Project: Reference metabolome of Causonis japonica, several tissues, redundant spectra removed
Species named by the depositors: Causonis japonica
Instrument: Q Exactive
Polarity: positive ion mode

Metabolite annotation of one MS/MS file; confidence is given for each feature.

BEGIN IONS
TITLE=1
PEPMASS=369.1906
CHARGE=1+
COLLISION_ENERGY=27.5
69.0342 15 C4H5O+
81.0706 14 C6H9+
85.0290 28 C4H5O2+
91.0548 11 C7H7+
93.0704 11 C7H9+
95.0498 21 C6H7O+
95.0860 13 C7H11+
105.0703 13 C8H9+
107.0859 24 C8H11+
109.0652 17 C7H9O+
119.0857 13 C9H11+
121.1012 10 C9H13+
123.0808 12 C8H11O+
137.0597 12 C8H9O2+
147.0802 12 C10H11O+
151.0755 22 C9H11O2+
189.1273 100 C13H17O+
207.1380 39 C13H19O2+
END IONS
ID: The ion is C19H29O7+. Estimated probability 0.99.

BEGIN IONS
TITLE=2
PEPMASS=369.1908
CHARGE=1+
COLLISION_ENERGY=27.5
69.0344 30 C4H5O+
85.0291 36 C4H5O2+
97.0290 21 C5H5O2+
105.0703 25 C8H9+
107.0860 22 C8H11+
119.0857 20 C9H11+
121.1014 27 C9H13+
133.1013 23 C10H13+
147.1168 17 C11H15+
149.0963 48 C10H13O+
151.1118 72 C10H15O+
161.1326 17 C12H17+
163.1119 22 C11H15O+
174.1040 27 C12H14O+•
189.1274 100 C13H17O+
191.1431 37 C13H19O+
207.1380 79 C13H19O2+
369.1916 26 C19H29O7+ (precursor)
END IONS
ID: The ion is C19H29O7+. Estimated probability 0.99.

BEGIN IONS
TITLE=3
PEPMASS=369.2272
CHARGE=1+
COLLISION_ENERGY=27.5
67.0551 8 C5H7+
79.0548 7 C6H7+
81.0706 28 C6H9+
93.0705 7 C7H9+
95.0860 9 C7H11+
109.0651 12 C7H9O+
111.0444 15 C6H7O2+
125.0600 7 C7H9O2+
135.1170 7 C10H15+
137.0597 100 C8H9O2+
147.1168 8 C11H15+
161.0964 9 C11H13O+
231.1746 9 C16H23O+
249.1851 13 C16H25O2+
277.1799 62 C17H25O3+ (loss of C3H8O3)
295.1902 26 C17H27O4+ (loss of C3H6O2)
351.2167 14 C20H31O5+ (loss of H2O)
369.2264 10 C20H33O6+ (precursor)
END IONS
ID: The ion is C20H33O6+. Estimated probability 0.92.

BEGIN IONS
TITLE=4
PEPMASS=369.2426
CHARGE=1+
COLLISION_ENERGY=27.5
67.0551 31 C5H7+
81.0704 34 C6H9+
91.0548 38 C7H7+
93.0706 42 C7H9+
95.0861 73 C7H11+
105.0701 43 C8H9+
107.0860 59 C8H11+
109.1015 33 C8H13+
119.0860 100 C9H11+
121.1016 56 C9H13+
131.0856 35 C10H11+
133.1012 51 C10H13+
137.0598 56 C8H9O2+
145.1014 39 C11H13+
157.1016 48 C12H13+
159.1163 40 C12H15+
175.1488 32 C13H19+
369.2421 47 C24H33O3+ (precursor)
END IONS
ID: The ion is C24H33O3+. Estimated probability 1.00.

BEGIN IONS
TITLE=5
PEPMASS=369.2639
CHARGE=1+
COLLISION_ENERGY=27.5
55.0551 18 C4H7+
67.0549 24 C5H7+
69.0708 19 C5H9+
69.9222 15
71.0864 22 C5H11+
81.0706 28 C6H9+
93.0704 24 C7H9+
95.0861 27 C7H11+
105.0701 16 C8H9+
107.0860 19 C8H11+
109.0651 25 C7H9O+
119.0862 18 C9H11+
165.1279 41 C11H17O+
261.2206 18
289.2163 69 C19H29O2+ (loss of C2H8O3)
307.2266 25 C19H31O3+ (loss of C2H6O2)
333.2430 42 C21H33O3+ (loss of 2 H2O)
351.2537 100 C21H35O4+ (loss of H2O)
END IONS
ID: The ion is C21H37O5+. Estimated probability 0.99.

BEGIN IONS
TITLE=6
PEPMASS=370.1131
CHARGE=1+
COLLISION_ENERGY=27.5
67.0550 13 C5H7+
69.0343 30 C4H5O+
81.0341 32 C5H5O+
85.0291 38 C4H5O2+
87.0082 8 C3H3O3+
95.0498 8 C6H7O+
97.0289 8 C5H5O2+
105.0338 19 C7H5O+
109.0288 12 C6H5O2+
122.0601 8 C7H8NO+
127.0391 13 C6H7O3+
140.0707 13 C7H10NO2+
152.0706 100 C8H10NO2+
189.0392 8 C7H9O6+
190.1213 9
192.1015 13 C11H14NO2+
220.0964 13 C12H14NO3+
248.0918 77 C13H14NO4+
END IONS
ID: Best ion formula, uncertain: C16H20NO9+. Estimated probability 0.63.

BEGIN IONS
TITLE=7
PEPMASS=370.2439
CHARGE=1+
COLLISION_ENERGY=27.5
57.0708 17 C4H9+
59.0500 100 C3H7O+
67.0550 5 C5H7+
69.0344 8 C4H5O+
69.0708 4 C5H9+
79.0549 5 C6H7+
81.0705 9 C6H9+
85.0292 16 C4H5O2+
93.0705 5 C7H9+
95.0862 13 C7H11+
97.0290 5 C5H5O2+
105.0702 9 C8H9+
107.0861 5 C8H11+
109.1017 4 C8H13+
115.1121 29 C7H15O+
167.0707 16 C9H11O3+
191.1642 49 C10H23O3+
193.0864 7 C11H13O3+
END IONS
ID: Ion C16H36NO8+, likely [M+NH4]+ of C16H32O8; structure open. Class: Organooxygen compounds. Estimated probability 0.97.

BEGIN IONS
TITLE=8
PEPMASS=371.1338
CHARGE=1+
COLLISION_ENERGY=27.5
67.0550 18 C5H7+
79.0549 24 C6H7+
81.0706 28 C6H9+
91.0547 24 C7H7+
95.0861 32 C7H11+
105.0703 100 C8H9+
107.0860 25 C8H11+
119.0858 19 C9H11+
131.0857 26 C10H11+
142.0780 26 C11H10+•
145.1012 17 C11H13+
157.1013 42 C12H13+
159.1171 29 C12H15+
175.1119 23 C12H15O+
185.0963 41 C13H13O+
203.1067 81 C13H15O2+
213.0908 23 C14H13O2+
221.1176 27 C13H17O3+
END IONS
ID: Ion C17H23O9+, likely [M+H]+ of C17H22O9; structure open. Estimated probability 0.84.

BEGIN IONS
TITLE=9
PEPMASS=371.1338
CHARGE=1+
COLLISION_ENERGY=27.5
67.0551 31 C5H7+
79.0549 44 C6H7+
81.0705 56 C6H9+
91.0546 43 C7H7+
93.0704 41 C7H9+
95.0497 54 C6H7O+
95.0860 41 C7H11+
105.0703 100 C8H9+
107.0859 53 C8H11+
121.0652 32 C8H9O+
133.0650 33 C9H9O+
142.0777 32 C11H10+•
157.1013 47 C12H13+
175.1120 41 C12H15O+
185.0962 76 C13H13O+
203.1068 48 C13H15O2+
213.0912 48 C14H13O2+
339.1234 30
END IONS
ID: Ion C17H23O9+, likely [M+H]+ of C17H22O9; structure open. Estimated probability 0.84.

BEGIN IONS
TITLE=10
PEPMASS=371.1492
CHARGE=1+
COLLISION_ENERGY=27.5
69.0708 30 C5H9+
81.0707 39 C6H9+
93.0704 33 C7H9+
95.0861 46 C7H11+
105.0704 34 C8H9+
107.0859 35 C8H11+
109.1018 30 C8H13+
137.0598 100 C8H9O2+
167.0708 50 C9H11O3+
217.0861 77 C13H13O3+
247.0970 35 C14H15O4+
261.0917 33 C18H13O2+
265.0986 33
285.0753 58
300.0988 80 C17H16O5+•
309.1119 29 C19H17O4+ (loss of C2H6O2)
321.1131 41 C20H17O4+ (loss of CH6O2)
353.1398 76 C21H21O5+ (loss of H2O)
END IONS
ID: Best ion formula, uncertain: C21H23O6+. Estimated probability 0.60.

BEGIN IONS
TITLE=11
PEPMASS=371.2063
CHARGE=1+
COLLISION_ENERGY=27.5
67.0551 11 C5H7+
69.0706 18 C5H9+
81.0705 24 C6H9+
85.0655 12 C5H9O+
91.0544 11 C7H7+
93.0705 24 C7H9+
95.0860 14 C7H11+
105.0704 14 C8H9+
107.0859 20 C8H11+
109.0651 12 C7H9O+
109.1014 19 C8H13+
121.0650 15 C8H9O+
121.1014 17 C9H13+
133.1013 16 C10H13+
137.0596 20 C8H9O2+
147.1169 32 C11H15+
191.1430 100 C13H19O+
217.0860 11
END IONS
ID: Ion C19H31O7+, likely [M+H]+ of C19H30O7; structure open. Estimated probability 0.92.

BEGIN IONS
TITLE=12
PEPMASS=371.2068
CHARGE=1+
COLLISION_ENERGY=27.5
67.0550 10 C5H7+
69.0343 10 C4H5O+
69.0708 16 C5H9+
81.0706 12 C6H9+
85.0291 10 C4H5O2+
93.0705 20 C7H9+
95.0860 13 C7H11+
107.0861 18 C8H11+
109.1016 10 C8H13+
121.0652 14 C8H9O+
121.1015 16 C9H13+
133.1016 10 C10H13+
147.1170 27 C11H15+
191.1432 100 C13H19O+
237.1022 16
265.0979 21
293.0918 13
311.1027 16
END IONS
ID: The ion is C19H31O7+. Estimated probability 1.00.

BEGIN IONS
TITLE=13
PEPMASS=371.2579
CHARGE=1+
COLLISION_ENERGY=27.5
67.0549 35 C5H7+
79.0549 26 C6H7+
81.0706 33 C6H9+
91.0547 35 C7H7+
93.0704 100 C7H9+
95.0860 54 C7H11+
105.0702 55 C8H9+
107.0859 42 C8H11+
109.1014 39 C8H13+
119.0857 63 C9H11+
121.1012 33 C9H13+
131.0857 32 C10H11+
133.1013 54 C10H13+
139.0752 64 C8H11O2+
143.0854 26 C11H11+
145.1012 46 C11H13+
157.1010 38 C12H13+
159.1171 34 C12H15+
END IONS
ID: The ion is C24H35O3+. Estimated probability 0.99.

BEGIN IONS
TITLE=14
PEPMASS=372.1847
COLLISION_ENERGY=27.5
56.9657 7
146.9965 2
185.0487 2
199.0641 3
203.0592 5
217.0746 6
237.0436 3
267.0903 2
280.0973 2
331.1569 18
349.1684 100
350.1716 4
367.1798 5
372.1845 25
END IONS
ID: Not annotated.

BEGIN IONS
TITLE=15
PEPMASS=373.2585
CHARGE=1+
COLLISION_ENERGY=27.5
55.0551 31 C4H7+
67.0551 52 C5H7+
81.0342 42
81.0706 100 C6H9+
85.0655 30 C5H9O+
93.0705 49 C7H9+
95.0861 85 C7H11+
105.0703 29 C8H9+
107.0860 56 C8H11+
109.1016 72 C8H13+
111.0807 30 C7H11O+
121.1015 38 C9H13+
123.1171 42 C9H15+
137.0962 30
165.0912 34 C10H13O2+
211.1326 36 C12H19O3+
319.2267 32 C20H31O3+ (loss of 3 H2O)
337.2375 74 C20H33O4+ (loss of 2 H2O)
END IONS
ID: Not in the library, but it fragments like FA 18:1;O2 offset by +58.0055 = +C2H2O2. (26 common, 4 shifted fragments) Formula C20H36O6, [M+H]+. Treat the relationship as a lead only.

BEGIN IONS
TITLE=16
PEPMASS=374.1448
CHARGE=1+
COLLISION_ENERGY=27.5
61.0292 2
69.0343 5 C4H5O+
85.0290 19 C4H5O2+
89.0392 4 C7H5+
97.0289 5 C5H5O2+
117.0338 13 C8H5O+
127.0391 4
134.0602 4
145.0284 44 C9H5O2+
149.0597 7 C9H9O2+
152.0706 27 C8H10NO2+
163.0392 3
177.0547 100 C10H9O3+
178.0581 3
180.0869 2
194.0813 32 C10H12NO3+
195.0653 62 C10H11O4+
212.0914 3
END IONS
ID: The ion is C16H24NO9+. Estimated probability 1.00.

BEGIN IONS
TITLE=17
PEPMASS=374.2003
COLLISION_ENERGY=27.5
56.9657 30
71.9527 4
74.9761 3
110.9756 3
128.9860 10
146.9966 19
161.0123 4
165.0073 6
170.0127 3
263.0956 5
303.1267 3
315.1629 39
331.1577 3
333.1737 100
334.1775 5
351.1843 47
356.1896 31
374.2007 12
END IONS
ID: No confident match or formula.

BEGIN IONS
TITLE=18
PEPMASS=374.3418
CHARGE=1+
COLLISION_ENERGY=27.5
65.0394 2
91.0548 100 C7H7+
374.3419 54 C25H44NO+ (precursor)
END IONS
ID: The ion is C25H44NO+. Estimated probability 1.00.

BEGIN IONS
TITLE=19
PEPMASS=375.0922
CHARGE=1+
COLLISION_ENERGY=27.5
69.0343 2
81.0342 3
85.0290 5 C4H5O2+
109.0287 3
127.0391 100 C6H7O3+
END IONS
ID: The ion is C15H19O11+. Estimated probability 1.00.

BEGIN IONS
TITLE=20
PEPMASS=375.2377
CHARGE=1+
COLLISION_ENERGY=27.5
55.0551 19 C4H7+
69.0343 30 C4H5O+
69.0707 39 C5H9+
81.0706 27 C6H9+
85.0291 73 C4H5O2+
85.0655 24 C5H9O+
95.0861 40 C7H11+
97.0289 24 C5H5O2+
99.0809 26 C6H11O+
107.0860 25 C8H11+
109.1017 18 C8H13+
121.1015 37 C9H13+
127.0393 18 C6H7O3+
135.1169 17 C10H15+
137.1325 20 C10H17+
177.1639 100 C13H21+
195.1745 43 C13H23O+
213.1850 65 C13H25O2+
END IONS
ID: The ion is C19H35O7+. Estimated probability 1.00.

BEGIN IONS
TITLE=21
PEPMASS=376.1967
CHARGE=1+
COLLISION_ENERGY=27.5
69.0343 3
85.0291 6 C4H5O2+
97.0289 2
97.0653 2
122.0274 4
124.0760 22 C7H10NO+
131.0857 3
136.1122 3
138.0914 18 C8H12NO+
140.1071 2
150.1277 10 C10H16N+
178.1227 10 C11H16NO+
187.0756 2
196.1333 7 C11H18NO2+
214.1439 100 C11H20NO3+
376.1971 7 C17H30NO8+ (precursor)
END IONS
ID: Ion C17H30NO8+, likely [M+H]+ of C17H29NO8; structure open. Estimated probability 0.95.

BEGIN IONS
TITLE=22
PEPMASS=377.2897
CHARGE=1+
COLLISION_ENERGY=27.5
55.0550 21 C4H7+
67.0550 40 C5H7+
69.0707 38 C5H9+
79.0549 22 C6H7+
81.0705 100 C6H9+
85.0654 22 C5H9O+
91.0547 26 C7H7+
93.0704 68 C7H9+
95.0860 72 C7H11+
105.0703 40 C8H9+
107.0860 54 C8H11+
109.1016 67 C8H13+
119.0857 28 C9H11+
121.1014 49 C9H13+
123.1170 44 C9H15+
133.1013 30 C10H13+
135.1168 29 C10H15+
147.1168 23 C11H15+
END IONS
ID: Ion C20H41O6+, likely [M+H]+ of C20H40O6; structure open. Estimated probability 0.91.

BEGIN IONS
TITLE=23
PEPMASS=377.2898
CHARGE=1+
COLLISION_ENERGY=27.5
55.0551 27 C4H7+
67.0551 46 C5H7+
69.0707 44 C5H9+
79.0548 20 C6H7+
81.0706 100 C6H9+
91.0548 20 C7H7+
93.0704 58 C7H9+
95.0498 17 C6H7O+
95.0861 65 C7H11+
105.0704 24 C8H9+
107.0860 41 C8H11+
109.1015 73 C8H13+
119.0858 22 C9H11+
121.1014 46 C9H13+
123.1170 48 C9H15+
133.1014 20 C10H13+
135.1168 29 C10H15+
147.1169 19 C11H15+
END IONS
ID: Ion C20H41O6+, likely [M+H]+ of C20H40O6; structure open. Estimated probability 0.91.

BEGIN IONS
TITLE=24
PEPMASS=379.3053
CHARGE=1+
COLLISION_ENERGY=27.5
55.0552 19 C4H7+
67.0550 27 C5H7+
69.0707 44 C5H9+
79.0549 21 C6H7+
81.0706 100 C6H9+
85.0291 20 C4H5O2+
85.0655 21 C5H9O+
93.0704 45 C7H9+
95.0860 74 C7H11+
97.0653 32 C6H9O+
107.0858 38 C8H11+
109.1016 50 C8H13+
121.1013 25 C9H13+
123.1171 46 C9H15+
135.1169 24 C10H15+
137.1325 23 C10H17+
149.1327 27 C11H17+
307.2626 30
END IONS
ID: Ion C20H43O6+, likely [M+H]+ of C20H42O6; structure open. Estimated probability 0.93.

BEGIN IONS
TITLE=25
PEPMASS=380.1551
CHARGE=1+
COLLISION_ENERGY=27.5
60.0452 35 C2H6NO+
67.0549 11 C5H7+
70.0295 83 C3H4NO+
70.0658 22 C4H8N+
71.0498 21 C4H7O+
72.0814 12 C4H10N+
81.0706 14 C6H9+
85.0290 45 C4H5O2+
85.0653 14 C5H9O+
88.0399 100 C3H6NO2+
91.0550 12 C7H7+
93.0704 12 C7H9+
119.0859 15 C9H11+
136.0759 14 C8H10NO+
182.0811 51 C9H12NO3+
183.1024 13 C10H15O3+
200.0919 69 C9H14NO4+
218.1024 46 C9H16NO5+
END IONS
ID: The ion is C15H26NO10+. Estimated probability 0.97.

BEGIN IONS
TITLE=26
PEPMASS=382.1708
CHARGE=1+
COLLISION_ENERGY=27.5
60.0452 10
81.0706 31 C6H9+
83.0498 14 C5H7O+
85.0290 24 C4H5O2+
93.0704 19 C7H9+
97.0287 10 C5H5O2+
99.0809 15 C6H11O+
121.0650 39 C8H9O+
136.0618 44
143.0703 24 C7H11O3+
147.0440 15 C9H7O2+
149.0597 31 C9H9O2+
167.0702 16 C9H11O3+
185.0810 100 C9H13O4+
185.1161 12
203.0912 19 C9H15O5+
220.1189 41 C9H18NO5+
382.1701 22 C15H28NO10+ (precursor)
END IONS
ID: The ion is C15H28NO10+. Estimated probability 1.00.

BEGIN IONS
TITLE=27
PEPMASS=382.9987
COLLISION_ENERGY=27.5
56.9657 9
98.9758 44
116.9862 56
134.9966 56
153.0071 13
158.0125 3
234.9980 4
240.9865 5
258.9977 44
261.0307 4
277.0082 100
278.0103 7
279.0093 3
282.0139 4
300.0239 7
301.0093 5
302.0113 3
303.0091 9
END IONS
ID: Unknown.

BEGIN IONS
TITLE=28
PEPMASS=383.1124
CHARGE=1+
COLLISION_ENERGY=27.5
55.0551 3 C4H7+
67.0551 9 C5H7+
81.0706 3 C6H9+
109.1016 7
153.0182 22 C7H5O4+
173.1175 3
187.0755 2 C12H11O2+
257.0446 18 C14H9O5+
258.0522 10 C14H10O5+•
265.0490 2
282.0525 2 C16H10O5+•
286.0471 18 C15H10O6+•
287.0546 7 C15H11O6+ (loss of C6H8O)
311.0550 19 C17H11O6+ (loss of C4H8O)
323.0551 3 C18H11O6+ (loss of C3H8O)
339.0865 6 C19H15O6+ (loss of C2H4O)
355.1172 4 C20H19O6+ (loss of CO)
383.1124 100 C21H19O7+ (precursor)
END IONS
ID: Ion C21H19O7+, likely [M+H]+ of C21H18O7; structure open. Estimated probability 0.81.

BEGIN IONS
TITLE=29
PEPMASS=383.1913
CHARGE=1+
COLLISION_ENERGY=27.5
57.0344 10 C3H5O+
61.0291 4
69.0342 5 C4H5O+
70.0659 8
71.0499 27 C4H7O+
73.0292 5 C3H5O2+
75.0448 10 C3H7O2+
83.0499 7 C5H7O+
85.0291 100 C4H5O2+
97.0289 7 C5H5O2+
111.0445 3
127.0392 9 C6H7O3+
129.0548 25 C6H9O3+
145.0498 10 C6H9O4+
147.0652 16 C6H11O4+
150.0774 3
163.0602 4 C6H11O5+
164.0705 3
END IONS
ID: Ion C16H31O10+, likely [M+H]+ of C16H30O10; structure open. Estimated probability 0.98.
